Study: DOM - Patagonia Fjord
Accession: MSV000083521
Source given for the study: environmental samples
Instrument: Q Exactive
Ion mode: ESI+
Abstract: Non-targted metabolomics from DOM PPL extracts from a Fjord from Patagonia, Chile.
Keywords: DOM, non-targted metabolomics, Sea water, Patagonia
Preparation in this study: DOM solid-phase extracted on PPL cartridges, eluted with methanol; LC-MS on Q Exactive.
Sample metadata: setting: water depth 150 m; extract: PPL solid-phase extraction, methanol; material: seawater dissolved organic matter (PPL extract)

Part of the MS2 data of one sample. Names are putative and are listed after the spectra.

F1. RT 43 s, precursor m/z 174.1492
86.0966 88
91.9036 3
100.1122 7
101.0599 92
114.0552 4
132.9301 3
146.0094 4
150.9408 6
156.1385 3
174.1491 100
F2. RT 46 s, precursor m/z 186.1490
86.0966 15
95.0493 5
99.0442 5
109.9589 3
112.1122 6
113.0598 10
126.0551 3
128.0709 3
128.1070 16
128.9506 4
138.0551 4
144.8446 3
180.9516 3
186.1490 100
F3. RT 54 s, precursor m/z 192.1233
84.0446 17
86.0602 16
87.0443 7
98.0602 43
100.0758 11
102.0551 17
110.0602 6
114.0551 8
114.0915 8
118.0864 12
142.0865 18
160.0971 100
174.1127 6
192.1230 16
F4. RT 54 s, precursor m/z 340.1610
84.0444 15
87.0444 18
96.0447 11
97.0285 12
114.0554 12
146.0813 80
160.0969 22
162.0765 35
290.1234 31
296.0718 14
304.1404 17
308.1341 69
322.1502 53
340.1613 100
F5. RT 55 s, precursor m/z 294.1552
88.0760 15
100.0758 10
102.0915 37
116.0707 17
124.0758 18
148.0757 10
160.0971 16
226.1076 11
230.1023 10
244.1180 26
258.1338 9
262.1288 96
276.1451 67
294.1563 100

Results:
F1 (174.1492): C9H20NO2+; most likely C9H19NO2 as [M+H]+. No structure assigned. (p = 0.84).
Fragment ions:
86.0966 C5H12N+ (loss of C4H8O2)
100.1122 C6H14N+ (loss of C3H6O2)
101.0599 C5H9O2+ (loss of C4H11N)
174.1491 C9H20NO2+ (precursor)
F2 (186.1490): The ion is C10H20NO2+.
Fragment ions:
86.0966 C5H12N+
95.0493 C6H7O+ (loss of C4H13NO)
99.0442 C5H7O2+ (loss of C5H13N)
112.1122 C7H14N+ (loss of C3H6O2)
113.0598 C6H9O2+ (loss of C4H11N)
128.0709 C6H10NO2+ (loss of C4H10)
128.1070 C7H14NO+ (loss of C3H6O)
186.1490 C10H20NO2+ (precursor)
F3 (192.1233): The ion is C8H18NO4+. (p = 1.00).
Fragment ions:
84.0446 C4H6NO+
86.0602 C4H8NO+
87.0443 C4H7O2+
98.0602 C5H8NO+ (loss of C3H10O3)
100.0758 C5H10NO+ (loss of C3H8O3)
102.0551 C4H8NO2+ (loss of C4H10O2)
110.0602 C6H8NO+ (loss of C2H10O3)
114.0551 C5H8NO2+ (loss of C3H10O2)
114.0915 C6H12NO+ (loss of C2H6O3)
118.0864 C5H12NO2+ (loss of C3H6O2)
142.0865 C7H12NO2+ (loss of CH6O2)
160.0971 C7H14NO3+ (loss of CH4O)
174.1127 C8H16NO3+ (loss of H2O)
192.1230 C8H18NO4+ (precursor)
F4 (340.1610): The ion is C13H26NO9+. (p = 0.99).
Fragment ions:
84.0444 C4H6NO+
87.0444 C4H7O2+
96.0447 C5H6NO+
97.0285 C5H5O2+
114.0554 C5H8NO2+
146.0813 C6H12NO3+
160.0969 C7H14NO3+
162.0765 C6H12NO4+
290.1234 C12H20NO7+ (loss of CH6O2)
308.1341 C12H22NO8+ (loss of CH4O)
322.1502 C13H24NO8+ (loss of H2O)
340.1613 C13H26NO9+ (precursor)
F5 (294.1552): C12H24NO7+; most likely C12H23NO7 as [M+H]+. No structure assigned.
Fragment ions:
88.0760 C4H10NO+
100.0758 C5H10NO+
102.0915 C5H12NO+
116.0707 C5H10NO2+
124.0758 C7H10NO+
148.0757 C9H10NO+
160.0971 C7H14NO3+
226.1076 C11H16NO4+ (loss of CH8O3)
230.1023 C10H16NO5+ (loss of C2H8O2)
244.1180 C11H18NO5+ (loss of CH6O2)
258.1338 C12H20NO5+ (loss of 2 H2O)
262.1288 C11H20NO6+ (loss of CH4O)
276.1451 C12H22NO6+ (loss of H2O)
294.1563 C12H24NO7+ (precursor)
